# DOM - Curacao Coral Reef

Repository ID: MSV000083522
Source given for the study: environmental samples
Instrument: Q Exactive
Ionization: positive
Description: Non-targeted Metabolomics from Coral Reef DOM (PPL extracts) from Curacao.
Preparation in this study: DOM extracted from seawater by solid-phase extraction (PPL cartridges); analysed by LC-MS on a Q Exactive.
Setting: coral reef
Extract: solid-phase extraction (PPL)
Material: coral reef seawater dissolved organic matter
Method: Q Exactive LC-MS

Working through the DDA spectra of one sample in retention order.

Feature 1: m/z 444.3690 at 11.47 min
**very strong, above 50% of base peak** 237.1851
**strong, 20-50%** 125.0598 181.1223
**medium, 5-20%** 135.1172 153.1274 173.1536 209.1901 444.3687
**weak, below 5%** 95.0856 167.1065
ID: Ion formula probably C25H50NO5+. (p = 0.72).
Annotated peaks: 95.0856: C7H11+; 125.0598: C7H9O2+; 135.1172: C10H15+; 153.1274: C10H17O+; 167.1065: C10H15O2+; 173.1536: C10H21O2+; 181.1223: C11H17O2+; 209.1901: C14H25O+; 237.1851: C15H25O2+; 444.3687: C25H50NO5+ (precursor)

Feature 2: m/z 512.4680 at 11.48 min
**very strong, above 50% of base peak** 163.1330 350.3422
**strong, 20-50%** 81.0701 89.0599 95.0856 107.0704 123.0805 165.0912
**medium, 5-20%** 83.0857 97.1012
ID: Ion formula probably C31H62NO4+. (p = 0.82).
Annotated peaks: 81.0701: C6H9+; 83.0857: C6H11+; 95.0856: C7H11+; 97.1012: C7H13+; 107.0704: C4H11O3+; 123.0805: C8H11O+; 163.1330: C8H19O3+; 165.0912: C10H13O2+; 350.3422: C23H44NO+

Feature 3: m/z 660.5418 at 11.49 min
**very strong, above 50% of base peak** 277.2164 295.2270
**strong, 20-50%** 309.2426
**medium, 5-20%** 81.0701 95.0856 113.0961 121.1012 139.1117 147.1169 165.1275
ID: The ion is best explained as C37H74NO8+.
Annotated peaks: 81.0701: C6H9+; 95.0856: C7H11+; 113.0961: C7H13O+; 121.1012: C9H13+; 139.1117: C9H15O+; 147.1169: C11H15+; 165.1275: C11H17O+; 277.2164: C18H29O2+; 295.2270: C18H31O3+; 309.2426: C19H33O3+

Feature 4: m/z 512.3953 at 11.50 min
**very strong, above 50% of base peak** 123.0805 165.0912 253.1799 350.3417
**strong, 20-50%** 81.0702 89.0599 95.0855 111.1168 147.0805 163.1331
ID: Ion formula C29H54NO6+; adduct and structure open. (p = 0.98).
Annotated peaks: 81.0702: C6H9+; 95.0855: C7H11+; 111.1168: C8H15+; 123.0805: C8H11O+; 147.0805: C10H11O+; 163.1331: C8H19O3+; 165.0912: C10H13O2+; 253.1799: C15H25O3+; 350.3417: C23H44NO+

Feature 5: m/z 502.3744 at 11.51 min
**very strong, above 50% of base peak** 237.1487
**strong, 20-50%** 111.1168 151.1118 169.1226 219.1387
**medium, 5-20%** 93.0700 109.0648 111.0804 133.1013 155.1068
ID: Likely formula C27H48O7 ([M+NH4]+, ion C27H52NO7+). (p = 0.92).
Annotated peaks: 93.0700: C7H9+; 109.0648: C7H9O+; 111.0804: C7H11O+; 111.1168: C8H15+; 133.1013: C10H13+; 151.1118: C10H15O+; 155.1068: C9H15O2+; 169.1226: C10H17O2+; 219.1387: C14H19O2+; 237.1487: C14H21O3+

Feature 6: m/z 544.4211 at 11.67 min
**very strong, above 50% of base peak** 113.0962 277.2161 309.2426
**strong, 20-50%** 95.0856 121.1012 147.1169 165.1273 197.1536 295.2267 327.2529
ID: Ion formula probably C30H58NO7+. (p = 0.57).
Annotated peaks: 95.0856: C7H11+; 113.0962: C7H13O+; 121.1012: C9H13+; 147.1169: C11H15+; 165.1273: C11H17O+; 197.1536: C12H21O2+; 277.2161: C18H29O2+; 295.2267: C18H31O3+; 309.2426: C19H33O3+; 327.2529: C19H35O4+

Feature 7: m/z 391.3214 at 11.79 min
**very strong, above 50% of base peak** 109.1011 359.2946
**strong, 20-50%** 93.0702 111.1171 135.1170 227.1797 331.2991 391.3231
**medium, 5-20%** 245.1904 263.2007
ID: Ion formula C25H43O3+; adduct and structure open. (p = 0.96).
Annotated peaks: 93.0702: C7H9+; 109.1011: C8H13+; 111.1171: C8H15+; 135.1170: C10H15+; 245.1904: C17H25O+; 263.2007: C17H27O2+; 331.2991: C23H39O+ (loss of C2H4O2); 359.2946: C24H39O2+ (loss of CH4O); 391.3231: C25H43O3+ (precursor)

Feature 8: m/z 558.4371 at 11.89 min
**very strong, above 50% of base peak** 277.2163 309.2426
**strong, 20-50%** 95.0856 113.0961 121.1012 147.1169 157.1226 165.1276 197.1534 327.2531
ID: Ion formula probably C31H60NO7+. This ion alone may not settle the call. (p = 0.73).
Annotated peaks: 95.0856: C7H11+; 113.0961: C7H13O+; 121.1012: C9H13+; 147.1169: C11H15+; 157.1226: C9H17O2+; 165.1276: C11H17O+; 197.1534: C12H21O2+; 277.2163: C18H29O2+; 309.2426: C19H33O3+; 327.2531: C19H35O4+

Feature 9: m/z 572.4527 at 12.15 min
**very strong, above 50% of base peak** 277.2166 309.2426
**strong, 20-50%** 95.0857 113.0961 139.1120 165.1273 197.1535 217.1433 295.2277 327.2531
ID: Ion formula probably C32H62NO7+. (p = 0.54).
Annotated peaks: 95.0857: C7H11+; 113.0961: C7H13O+; 139.1120: C9H15O+; 165.1273: C11H17O+; 197.1535: C12H21O2+; 217.1433: C11H21O4+; 277.2166: C18H29O2+; 295.2277: C18H31O3+; 309.2426: C19H33O3+; 327.2531: C19H35O4+

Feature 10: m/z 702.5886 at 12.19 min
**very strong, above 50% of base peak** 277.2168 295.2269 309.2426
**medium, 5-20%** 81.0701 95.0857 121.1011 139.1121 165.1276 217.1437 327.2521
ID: Level 4: C40H80NO8+.
Annotated peaks: 81.0701: C6H9+; 95.0857: C7H11+; 121.1011: C9H13+; 139.1121: C9H15O+; 165.1276: C11H17O+; 217.1437: C11H21O4+; 277.2168: C18H29O2+; 295.2269: C18H31O3+; 309.2426: C19H33O3+

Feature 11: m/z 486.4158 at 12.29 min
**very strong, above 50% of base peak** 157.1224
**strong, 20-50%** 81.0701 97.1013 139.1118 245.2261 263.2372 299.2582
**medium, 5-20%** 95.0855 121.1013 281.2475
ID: Ion formula probably C28H56NO5+. (p = 0.88).
Annotated peaks: 81.0701: C6H9+; 95.0855: C7H11+; 97.1013: C7H13+; 121.1013: C9H13+; 139.1118: C9H15O+; 157.1224: C9H17O2+; 245.2261: C18H29+; 263.2372: C18H31O+; 281.2475: C18H33O2+; 299.2582: C18H35O3+

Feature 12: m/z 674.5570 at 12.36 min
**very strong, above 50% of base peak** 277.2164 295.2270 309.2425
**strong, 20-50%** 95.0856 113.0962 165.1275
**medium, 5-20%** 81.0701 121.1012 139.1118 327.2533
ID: Ion formula C38H76NO8+; adduct and structure open. (p = 0.97).
Annotated peaks: 81.0701: C6H9+; 95.0856: C7H11+; 113.0962: C7H13O+; 121.1012: C9H13+; 139.1118: C9H15O+; 165.1275: C11H17O+; 277.2164: C18H29O2+; 295.2270: C18H31O3+; 309.2425: C19H33O3+; 327.2533: C19H35O4+

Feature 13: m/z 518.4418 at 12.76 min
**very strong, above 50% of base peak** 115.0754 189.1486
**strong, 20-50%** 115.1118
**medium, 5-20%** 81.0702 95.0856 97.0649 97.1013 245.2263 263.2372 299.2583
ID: Likely formula C29H56O6 ([M+NH4]+, ion C29H60NO6+). (p = 0.97).
Annotated peaks: 81.0702: C6H9+; 95.0856: C7H11+; 97.0649: C6H9O+; 97.1013: C7H13+; 115.0754: C6H11O2+; 115.1118: C7H15O+; 189.1486: C10H21O3+; 245.2263: C18H29+; 263.2372: C18H31O+; 299.2583: C18H35O3+

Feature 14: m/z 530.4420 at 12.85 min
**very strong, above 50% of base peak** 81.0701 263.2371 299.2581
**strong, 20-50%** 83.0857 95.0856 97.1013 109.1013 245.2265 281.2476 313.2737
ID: Likely formula C30H56O6 ([M+NH4]+, ion C30H60NO6+). (p = 0.91).
Annotated peaks: 81.0701: C6H9+; 83.0857: C6H11+; 95.0856: C7H11+; 97.1013: C7H13+; 109.1013: C8H13+; 245.2265: C18H29+; 263.2371: C18H31O+; 281.2476: C18H33O2+; 299.2581: C18H35O3+; 313.2737: C19H37O3+
